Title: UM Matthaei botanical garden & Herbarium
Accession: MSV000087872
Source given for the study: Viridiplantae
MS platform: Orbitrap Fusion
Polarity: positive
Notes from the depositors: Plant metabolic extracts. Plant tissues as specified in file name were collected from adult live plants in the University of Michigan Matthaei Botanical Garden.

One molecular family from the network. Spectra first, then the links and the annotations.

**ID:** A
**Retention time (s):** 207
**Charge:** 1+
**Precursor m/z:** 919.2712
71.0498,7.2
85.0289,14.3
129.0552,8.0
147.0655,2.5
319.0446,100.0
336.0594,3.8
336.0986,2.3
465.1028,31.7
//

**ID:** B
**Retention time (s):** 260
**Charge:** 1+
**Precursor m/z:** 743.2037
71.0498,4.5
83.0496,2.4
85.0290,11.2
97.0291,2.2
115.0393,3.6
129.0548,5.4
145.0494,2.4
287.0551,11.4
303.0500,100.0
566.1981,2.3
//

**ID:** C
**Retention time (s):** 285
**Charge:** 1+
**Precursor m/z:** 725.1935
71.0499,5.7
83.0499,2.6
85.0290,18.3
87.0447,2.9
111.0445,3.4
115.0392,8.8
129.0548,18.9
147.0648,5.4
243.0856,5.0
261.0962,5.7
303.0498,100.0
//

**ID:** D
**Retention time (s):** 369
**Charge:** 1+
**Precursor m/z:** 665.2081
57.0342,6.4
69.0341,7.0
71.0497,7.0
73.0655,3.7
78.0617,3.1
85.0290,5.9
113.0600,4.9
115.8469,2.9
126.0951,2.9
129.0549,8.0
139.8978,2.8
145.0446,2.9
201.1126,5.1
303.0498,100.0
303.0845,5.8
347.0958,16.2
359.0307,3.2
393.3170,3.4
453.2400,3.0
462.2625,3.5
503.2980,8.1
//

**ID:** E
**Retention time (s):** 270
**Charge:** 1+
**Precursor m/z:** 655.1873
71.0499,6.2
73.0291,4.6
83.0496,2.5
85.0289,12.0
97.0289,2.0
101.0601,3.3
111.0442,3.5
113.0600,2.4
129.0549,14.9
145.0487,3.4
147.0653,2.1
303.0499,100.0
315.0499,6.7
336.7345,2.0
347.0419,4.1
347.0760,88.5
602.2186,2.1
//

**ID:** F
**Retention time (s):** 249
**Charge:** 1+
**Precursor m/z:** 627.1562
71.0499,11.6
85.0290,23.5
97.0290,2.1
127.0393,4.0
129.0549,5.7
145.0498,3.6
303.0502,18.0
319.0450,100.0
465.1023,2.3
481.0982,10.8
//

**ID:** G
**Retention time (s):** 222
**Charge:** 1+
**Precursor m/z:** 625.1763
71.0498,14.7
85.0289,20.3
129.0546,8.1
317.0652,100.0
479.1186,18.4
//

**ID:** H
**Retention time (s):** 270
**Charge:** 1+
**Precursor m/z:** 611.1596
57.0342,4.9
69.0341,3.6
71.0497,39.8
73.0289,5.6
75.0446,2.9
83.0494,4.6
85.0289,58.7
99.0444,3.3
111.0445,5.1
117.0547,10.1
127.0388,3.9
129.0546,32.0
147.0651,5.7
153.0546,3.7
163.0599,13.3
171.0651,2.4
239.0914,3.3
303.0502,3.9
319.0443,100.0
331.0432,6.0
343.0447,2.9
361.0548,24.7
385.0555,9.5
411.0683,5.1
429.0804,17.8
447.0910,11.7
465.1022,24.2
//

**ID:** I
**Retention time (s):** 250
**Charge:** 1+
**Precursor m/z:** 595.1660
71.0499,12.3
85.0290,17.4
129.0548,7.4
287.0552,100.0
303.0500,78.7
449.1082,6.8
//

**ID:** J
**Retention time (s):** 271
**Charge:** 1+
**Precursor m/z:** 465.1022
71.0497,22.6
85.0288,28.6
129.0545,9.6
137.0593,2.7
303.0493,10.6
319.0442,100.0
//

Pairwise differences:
I to F: +31.9902, +O2
I to E: +60.0213, +C2H4O2
I to G: +30.0103, +CH2O
I to B: +148.0377, +C5H8O5
J to F: +162.0540, +C6H10O5
H to F: +15.9966, +O
C to B: +18.0102, +H2O
D to B: +77.9957, +CH2O4
H to A: +308.1116, +C12H20O9

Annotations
I: Level 2: Quercetin-3,7-O-alpha-L-dirhamnopyranoside | C27H30O15 | [M+H]+ | CC1OC(Oc2cc(O)c3c(=O)c(OC4OC(C)C(O)C(O)C4O)c(-c4ccc(O)c(O)c4)oc3c2)C(O)C(O)C1O No standard was run, so an isomer is possible.
F: Likely formula C27H30O17 ([M+H]+, ion C27H31O17+). Class: Flavonoids.
E: The ion is C29H35O17+.
G: The ion is C28H33O16+.
B: Assigned ions: 303.0500 C15H11O7+, 287.0551 C15H11O6+, 129.0548 C6H9O3+, 85.0290 C4H5O2+. The ion is C32H39O20+.
J: Assigned ions: 319.0442 C15H11O8+, 303.0493 C15H11O7+, 129.0545 C6H9O3+, 85.0288 C4H5O2+, 71.0497 C4H7O+. The ion is C21H21O12+. Possibly formed in the source.
H: Fragment formulas: 319.0443 C15H11O8+, 129.0546 C6H9O3+, 85.0289 C4H5O2+, 71.0497 C4H7O+. The ion is C27H31O16+.
C: Main product ions: 303.0498 C15H11O7+, 129.0548 C6H9O3+, 85.0290 C4H5O2+. The ion is C32H37O19+.
D: Fragment formulas: 303.0498 C15H11O7+, 129.0549 C6H9O3+, 69.0341 C4H5O+. Likely formula C31H36O16 ([M+H]+, ion C31H37O16+).
A: Level 3: related to the [M+H]+ ion of a known compound, COc1c(OC2OC(C)C(O)C(O)C2O)cc2oc(-c3ccc(O)cc3)c(OC3OC(COC4OC(C)C(O)C(O)C4O)C(O)C(O)C3OC3OC(C)C(O)C(O)C3O)c(=O)c2c1O, with +O -CH2 (+1.9793 Da). Likely C39H50O25, observed as [M+H]+. The scaffold is a hypothesis.
